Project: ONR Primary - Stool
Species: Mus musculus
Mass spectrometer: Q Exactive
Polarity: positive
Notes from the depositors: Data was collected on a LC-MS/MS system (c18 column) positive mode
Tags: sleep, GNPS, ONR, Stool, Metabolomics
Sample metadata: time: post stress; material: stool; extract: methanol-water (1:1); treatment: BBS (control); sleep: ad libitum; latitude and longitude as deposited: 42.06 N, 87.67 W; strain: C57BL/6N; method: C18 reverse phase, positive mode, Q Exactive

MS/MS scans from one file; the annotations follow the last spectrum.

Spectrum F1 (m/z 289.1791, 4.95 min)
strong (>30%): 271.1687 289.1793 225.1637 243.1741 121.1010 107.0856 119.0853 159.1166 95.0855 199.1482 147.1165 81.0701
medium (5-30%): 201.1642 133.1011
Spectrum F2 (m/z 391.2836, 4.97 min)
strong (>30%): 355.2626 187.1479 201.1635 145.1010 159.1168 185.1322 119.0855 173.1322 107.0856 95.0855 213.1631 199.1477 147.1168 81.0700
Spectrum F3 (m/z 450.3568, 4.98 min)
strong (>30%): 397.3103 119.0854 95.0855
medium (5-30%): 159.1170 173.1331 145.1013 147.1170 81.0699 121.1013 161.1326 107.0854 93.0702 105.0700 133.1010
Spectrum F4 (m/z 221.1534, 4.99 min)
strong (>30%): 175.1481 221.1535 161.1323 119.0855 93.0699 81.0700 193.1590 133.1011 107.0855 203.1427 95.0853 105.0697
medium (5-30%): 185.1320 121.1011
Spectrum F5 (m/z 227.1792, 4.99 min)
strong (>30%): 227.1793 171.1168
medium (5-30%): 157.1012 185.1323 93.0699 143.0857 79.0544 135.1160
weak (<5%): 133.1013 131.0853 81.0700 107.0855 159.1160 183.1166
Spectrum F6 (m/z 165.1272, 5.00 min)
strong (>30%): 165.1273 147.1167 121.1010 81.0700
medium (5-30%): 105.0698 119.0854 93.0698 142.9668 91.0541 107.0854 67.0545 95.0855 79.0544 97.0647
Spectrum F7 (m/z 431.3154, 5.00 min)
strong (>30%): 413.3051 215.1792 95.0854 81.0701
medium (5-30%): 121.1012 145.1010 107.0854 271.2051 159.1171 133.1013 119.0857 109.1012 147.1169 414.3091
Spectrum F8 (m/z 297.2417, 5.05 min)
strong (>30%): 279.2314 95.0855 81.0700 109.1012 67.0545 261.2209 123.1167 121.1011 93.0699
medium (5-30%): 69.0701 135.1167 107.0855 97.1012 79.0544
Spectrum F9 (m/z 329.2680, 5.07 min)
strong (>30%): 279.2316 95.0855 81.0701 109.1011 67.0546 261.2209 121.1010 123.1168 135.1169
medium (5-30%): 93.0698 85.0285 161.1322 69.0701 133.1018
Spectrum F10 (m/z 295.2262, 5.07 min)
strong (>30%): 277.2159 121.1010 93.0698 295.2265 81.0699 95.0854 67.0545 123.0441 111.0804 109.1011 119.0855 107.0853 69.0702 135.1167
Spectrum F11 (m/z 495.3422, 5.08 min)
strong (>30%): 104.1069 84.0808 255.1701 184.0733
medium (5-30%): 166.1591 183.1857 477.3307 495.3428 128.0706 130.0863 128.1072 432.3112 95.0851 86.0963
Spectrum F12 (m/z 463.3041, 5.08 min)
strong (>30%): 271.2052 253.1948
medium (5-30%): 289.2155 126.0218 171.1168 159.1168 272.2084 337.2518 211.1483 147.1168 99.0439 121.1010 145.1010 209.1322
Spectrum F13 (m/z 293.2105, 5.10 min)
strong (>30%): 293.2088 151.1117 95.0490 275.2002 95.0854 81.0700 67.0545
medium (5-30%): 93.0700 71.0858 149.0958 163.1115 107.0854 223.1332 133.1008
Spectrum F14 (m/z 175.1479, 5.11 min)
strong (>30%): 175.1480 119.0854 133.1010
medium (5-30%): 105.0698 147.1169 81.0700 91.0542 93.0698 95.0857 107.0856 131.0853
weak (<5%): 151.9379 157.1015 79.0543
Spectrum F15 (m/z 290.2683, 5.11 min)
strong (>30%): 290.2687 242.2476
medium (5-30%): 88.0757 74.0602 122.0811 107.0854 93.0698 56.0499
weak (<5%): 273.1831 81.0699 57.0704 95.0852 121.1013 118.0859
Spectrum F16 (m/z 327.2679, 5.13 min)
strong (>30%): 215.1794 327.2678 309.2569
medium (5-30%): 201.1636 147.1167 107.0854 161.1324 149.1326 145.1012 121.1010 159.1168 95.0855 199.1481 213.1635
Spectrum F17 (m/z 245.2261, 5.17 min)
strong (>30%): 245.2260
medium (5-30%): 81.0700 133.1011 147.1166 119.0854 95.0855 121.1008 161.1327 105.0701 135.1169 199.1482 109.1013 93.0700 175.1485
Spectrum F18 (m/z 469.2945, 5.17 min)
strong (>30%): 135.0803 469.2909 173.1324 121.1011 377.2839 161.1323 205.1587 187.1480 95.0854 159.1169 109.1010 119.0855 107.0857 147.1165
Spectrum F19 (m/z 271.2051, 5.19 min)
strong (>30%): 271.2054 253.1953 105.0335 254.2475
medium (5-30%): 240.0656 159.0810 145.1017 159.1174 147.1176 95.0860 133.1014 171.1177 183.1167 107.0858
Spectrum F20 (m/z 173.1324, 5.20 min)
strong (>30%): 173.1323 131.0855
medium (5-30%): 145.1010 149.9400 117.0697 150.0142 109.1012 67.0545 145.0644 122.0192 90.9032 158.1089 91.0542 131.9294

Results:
F1 (289.1791): Ion C18H25O3+, likely [M+H]+ of C18H24O3; structure open. Estimated probability 0.86.
Peaks: 81.0701 C6H9+ | 95.0855 C7H11+ (C11H14O3 lost) | 107.0856 C8H11+ (C10H14O3 lost) | 119.0853 C9H11+ (C9H14O3 lost) | 121.1010 C9H13+ (C9H12O3 lost) | 133.1011 C10H13+ (C8H12O3 lost) | 147.1165 C11H15+ (C7H10O3 lost) | 159.1166 C12H15+ (C6H10O3 lost) | 199.1482 C15H19+ (C3H6O3 lost) | 201.1642 C15H21+ (C3H4O3 lost) | 225.1637 C17H21+ (CH2O2 + H2O lost) | 243.1741 C17H23O+ (CH2O2 lost) | 271.1687 C18H23O2+ (H2O lost) | 289.1793 C18H25O3+ (precursor)
F2 (391.2836): Ion formula C24H39O4+; adduct and structure open. Likely class: Steroids and steroid derivatives. Estimated probability 1.00.
Peaks: 81.0700 C6H9+ | 95.0855 C7H11+ | 107.0856 C8H11+ | 119.0855 C9H11+ | 145.1010 C11H13+ | 147.1168 C11H15+ | 159.1168 C12H15+ | 173.1322 C13H17+ | 185.1322 C14H17+ | 187.1479 C14H19+ | 199.1477 C15H19+ (C9H20O4 lost) | 201.1635 C15H21+ (C9H18O4 lost) | 213.1631 C16H21+ (C8H18O4 lost) | 355.2626 C24H35O2+ (2 H2O lost)
F3 (450.3568): Ion formula C27H48NO4+; adduct and structure open. Likely class: Steroids and steroid derivatives. Estimated probability 1.00.
Peaks: 81.0699 C6H9+ | 93.0702 C7H9+ | 95.0855 C7H11+ | 105.0700 C8H9+ | 107.0854 C8H11+ | 119.0854 C9H11+ | 121.1013 C9H13+ | 133.1010 C10H13+ | 145.1013 C11H13+ | 147.1170 C11H15+ | 159.1170 C12H15+ | 161.1326 C12H17+ | 173.1331 C13H17+ | 397.3103 C27H41O2+ (2 H2O + NH3 lost)
F4 (221.1534): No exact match. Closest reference: Walleminone, C=C1CC(O)C(O)C(C)C(=O)CC2C1CC2(C)C ([M+H-H2O]+ 235.1693), shifted by -14.0157 (-CH2). Ion formula C14H21O2+. The scaffold is a hypothesis.
Peaks: 81.0700 C6H9+ (C8H12O2 lost) | 93.0699 C7H9+ (C7H12O2 lost) | 95.0853 C7H11+ (C7H10O2 lost) | 105.0697 C8H9+ (C6H12O2 lost) | 107.0855 C8H11+ (C6H10O2 lost) | 119.0855 C9H11+ (C5H10O2 lost) | 121.1011 C9H13+ (C5H8O2 lost) | 133.1011 C10H13+ (C4H8O2 lost) | 161.1323 C12H17+ (C2H4O2 lost) | 175.1481 C13H19+ (CH2O2 lost) | 185.1320 C14H17+ (2 H2O lost) | 203.1427 C14H19O+ (H2O lost) | 221.1535 C14H21O2+ (precursor)
F5 (227.1792): Ion formula C17H23+; adduct and structure open. Estimated probability 0.98.
Ranked candidates for C17H24O [M+H-H2O]+: Cc1ccc2c(c1)CCC(C)(O)CCC1(C)CC21 9% | 1,1,4a,6-tetramethyl-3,4,9,9a-tetrahydro-2H-fluoren-9-ol, Cc1ccc2c(c1)C1(C)CCCC(C)(C)C1C2O 6% | CC1(C)CCC(C)(C)c2cc3c(cc21)CCC3O 5% | not listed 80%
Peaks: 79.0544 C6H7+ (C11H16 lost) | 81.0700 C6H9+ (C11H14 lost) | 93.0699 C7H9+ (C10H14 lost) | 107.0855 C8H11+ (C9H12 lost) | 131.0853 C10H11+ (C7H12 lost) | 133.1013 C10H13+ (C7H10 lost) | 135.1160 C10H15+ (C7H8 lost) | 143.0857 C11H11+ (C6H12 lost) | 157.1012 C12H13+ (C5H10 lost) | 159.1160 C12H15+ (C5H8 lost) | 171.1168 C13H15+ (C4H8 lost) | 183.1166 C14H15+ (C3H8 lost) | 185.1323 C14H17+ (C3H6 lost) | 227.1793 C17H23+ (precursor)
F6 (165.1272): Ion formula C11H17O+; adduct and structure open. Likely class: Organooxygen compounds. Possibly formed in the source. Estimated probability 1.00.
Peaks: 67.0545 C5H7+ (C6H10O lost) | 79.0544 C6H7+ (C5H10O lost) | 81.0700 C6H9+ (C5H8O lost) | 91.0541 C7H7+ (C4H10O lost) | 93.0698 C7H9+ (C4H8O lost) | 95.0855 C7H11+ (C4H6O lost) | 97.0647 C6H9O+ (C5H8 lost) | 105.0698 C8H9+ (C3H8O lost) | 107.0854 C8H11+ (C3H6O lost) | 119.0854 C9H11+ (C2H6O lost) | 121.1010 C9H13+ (C2H4O lost) | 147.1167 C11H15+ (H2O lost) | 165.1273 C11H17O+ (precursor)
F7 (431.3154): Ion formula C27H43O4+; adduct and structure open. Likely class: Steroids and steroid derivatives.
Peaks: 81.0701 C6H9+ | 95.0854 C7H11+ | 107.0854 C8H11+ | 109.1012 C8H13+ | 119.0857 C9H11+ | 121.1012 C9H13+ | 133.1013 C10H13+ | 145.1010 C11H13+ | 147.1169 C11H15+ | 159.1171 C12H15+ | 215.1792 C16H23+ | 271.2051 C19H27O+ (C8H16O3 lost) | 413.3051 C27H41O3+ (H2O lost)
F8 (297.2417): Ion formula C18H33O3+; adduct and structure open.
Peaks: 67.0545 C5H7+ | 69.0701 C5H9+ | 79.0544 C6H7+ | 81.0700 C6H9+ | 93.0699 C7H9+ | 95.0855 C7H11+ | 97.1012 C7H13+ | 107.0855 C8H11+ (C10H22O3 lost) | 109.1012 C8H13+ (C10H20O3 lost) | 121.1011 C9H13+ (C9H20O3 lost) | 123.1167 C9H15+ (C9H18O3 lost) | 135.1167 C10H15+ (C8H18O3 lost) | 261.2209 C18H29O+ (2 H2O lost) | 279.2314 C18H31O2+ (H2O lost)
F9 (329.2680): Ion C19H37O4+, likely [M+H]+ of C19H36O4; structure open.
Peaks: 67.0546 C5H7+ | 69.0701 C5H9+ | 81.0701 C6H9+ | 85.0285 C4H5O2+ | 93.0698 C7H9+ | 95.0855 C7H11+ | 109.1011 C8H13+ | 121.1010 C9H13+ | 123.1168 C9H15+ | 133.1018 C10H13+ (C9H24O4 lost) | 135.1169 C10H15+ (C9H22O4 lost) | 161.1322 C12H17+ (C7H20O4 lost) | 261.2209 C18H29O+ (CH8O3 lost) | 279.2316 C18H31O2+ (CH6O2 lost)
F10 (295.2262): Ion formula C18H31O3+; adduct and structure open. Estimated probability 1.00.
Peaks: 67.0545 C5H7+ | 69.0702 C5H9+ | 81.0699 C6H9+ | 93.0698 C7H9+ | 95.0854 C7H11+ | 107.0853 C8H11+ (C10H20O3 lost) | 109.1011 C8H13+ (C10H18O3 lost) | 111.0804 C7H11O+ (C11H20O2 lost) | 119.0855 C9H11+ (C9H20O3 lost) | 121.1010 C9H13+ (C9H18O3 lost) | 123.0441 C7H7O2+ (C11H24O lost) | 135.1167 C10H15+ (C8H16O3 lost) | 277.2159 C18H29O2+ (H2O lost) | 295.2265 C18H31O3+ (precursor)
F11 (495.3422): Ion C27H47N2O6+; neutral C27H46N2O6, RDBE 6; structure open.
Peaks: 84.0808 C5H10N+ | 86.0963 C5H12N+ | 95.0851 C7H11+ | 104.1069 C5H14NO+ | 128.0706 C6H10NO2+ | 128.1072 C7H14NO+ | 130.0863 C6H12NO2+ | 166.1591 C11H20N+ | 183.1857 C11H23N2+ | 184.0733 C9H12O4+• | 255.1701 C13H23N2O3+ | 432.3112 C26H42NO4+ (CH5NO2 lost) | 477.3307 C27H45N2O5+ (H2O lost) | 495.3428 C27H47N2O6+ (precursor)
F12 (463.3041): Ion C27H43O6+, likely [M+H]+ of C27H42O6; structure open.
Peaks: 99.0439 C5H7O2+ | 121.1010 C9H13+ | 145.1010 C11H13+ | 147.1168 C11H15+ | 159.1168 C12H15+ | 171.1168 C13H15+ | 209.1322 C16H17+ | 211.1483 C16H19+ | 253.1948 C19H25+ | 271.2052 C19H27O+ (C8H16O5 lost) | 289.2155 C19H29O2+ (C8H14O4 lost) | 337.2518 C24H33O+ (C3H10O5 lost)
F13 (293.2105): No confident match or formula.
F14 (175.1479): Ion formula C13H19+; adduct and structure open. Estimated probability 1.00.
Ranked candidates for C13H20O [M+H-H2O]+: 2,5,5-trimethyl-1,3,6,7-tetrahydronaphthalen-2-ol, CC1(O)CC=C2C(=CCCC2(C)C)C1 12% | CC1=CC2=CC(O)CC(C)(C)C2CC1 (in silico) 3% | not listed 85%
Peaks: 79.0543 C6H7+ (C7H12 lost) | 81.0700 C6H9+ (C7H10 lost) | 91.0542 C7H7+ (C6H12 lost) | 93.0698 C7H9+ (C6H10 lost) | 95.0857 C7H11+ (C6H8 lost) | 105.0698 C8H9+ (C5H10 lost) | 107.0856 C8H11+ (C5H8 lost) | 119.0854 C9H11+ (C4H8 lost) | 131.0853 C10H11+ (C3H8 lost) | 133.1010 C10H13+ (C3H6 lost) | 147.1169 C11H15+ (C2H4 lost) | 175.1480 C13H19+ (precursor)
F15 (290.2683): Best ion formula, uncertain: C16H36NO3+. Estimated probability 0.87.
Peaks: 56.0499 C3H6N+ | 57.0704 C4H9+ | 74.0602 C3H8NO+ | 81.0699 C6H9+ | 88.0757 C4H10NO+ | 93.0698 C7H9+ (C9H27NO3 lost) | 95.0852 C7H11+ (C9H25NO3 lost) | 107.0854 C8H11+ (C8H25NO3 lost) | 118.0859 C5H12NO2+ (C11H24O lost) | 121.1013 C9H13+ (C7H23NO3 lost) | 122.0811 C4H12NO3+ (C12H24 lost) | 242.2476 C15H32NO+ (CH4O2 lost) | 290.2687 C16H36NO3+ (precursor)
F16 (327.2679): Ion formula C23H35O+; adduct and structure open. Likely class: Steroids and steroid derivatives. Estimated probability 1.00.
Ranked candidates for C23H34O [M+H]+: C=C1C=CCC23CCC4C(CCC5CC(O)CCC54C)C2CCC13 7% | C#CC(C)C1CCC2C3CC=C4CC(O)CCC4(C)C3CCC12C 6% | CC1CC(O)CC2CCC3=C4CCC5CCCCC5C4=CCC3C12 3% | not listed 84%
Peaks: 95.0855 C7H11+ | 107.0854 C8H11+ | 121.1010 C9H13+ | 145.1012 C11H13+ (C12H22O lost) | 147.1167 C11H15+ (C12H20O lost) | 149.1326 C11H17+ (C12H18O lost) | 159.1168 C12H15+ (C11H20O lost) | 161.1324 C12H17+ (C11H18O lost) | 199.1481 C15H19+ (C8H16O lost) | 201.1636 C15H21+ (C8H14O lost) | 213.1635 C16H21+ (C7H14O lost) | 215.1794 C16H23+ (C7H12O lost) | 309.2569 C23H33+ (H2O lost) | 327.2678 C23H35O+ (precursor)
F17 (245.2261): Ion formula C18H29+; adduct and structure open. Estimated probability 1.00.
Peaks: 81.0700 C6H9+ (C12H20 lost) | 93.0700 C7H9+ (C11H20 lost) | 95.0855 C7H11+ (C11H18 lost) | 105.0701 C8H9+ (C10H20 lost) | 109.1013 C8H13+ (C10H16 lost) | 119.0854 C9H11+ (C9H18 lost) | 121.1008 C9H13+ (C9H16 lost) | 133.1011 C10H13+ (C8H16 lost) | 135.1169 C10H15+ (C8H14 lost) | 147.1166 C11H15+ (C7H14 lost) | 161.1327 C12H17+ (C6H12 lost) | 175.1485 C13H19+ (C5H10 lost) | 245.2260 C18H29+ (precursor)
F18 (469.2945): Unassigned.
F19 (271.2051): Ion formula C19H27O+; adduct and structure open. Likely class: Steroids and steroid derivatives. Estimated probability 1.00.
Ranked candidates for C19H26O [M+H]+: CC12C=CC=C1C1CC=C3CC(O)CCC3(C)C1CC2 8% | CC12CCC(O)CC1=CCC1C2CCC23CC2=CCC13 6% | not listed 86%
Peaks: 95.0860 C7H11+ (C12H16O lost) | 105.0335 C7H5O+ (C12H22 lost) | 107.0858 C8H11+ (C11H16O lost) | 133.1014 C10H13+ (C9H14O lost) | 145.1017 C11H13+ (C8H14O lost) | 147.1176 C11H15+ (C8H12O lost) | 159.0810 C11H11O+ (C8H16 lost) | 159.1174 C12H15+ (C7H12O lost) | 171.1177 C13H15+ (C6H12O lost) | 183.1167 C14H15+ (C5H12O lost) | 253.1953 C19H25+ (H2O lost) | 271.2054 C19H27O+ (precursor)
F20 (173.1324): Ion formula C13H17+; adduct and structure open.
Peaks: 67.0545 C5H7+ (C8H10 lost) | 91.0542 C7H7+ (C6H10 lost) | 109.1012 C8H13+ (C5H4 lost) | 117.0697 C9H9+ (C4H8 lost) | 131.0855 C10H11+ (C3H6 lost) | 145.1010 C11H13+ (C2H4 lost) | 158.1089 C12H14+• | 173.1323 C13H17+ (precursor)
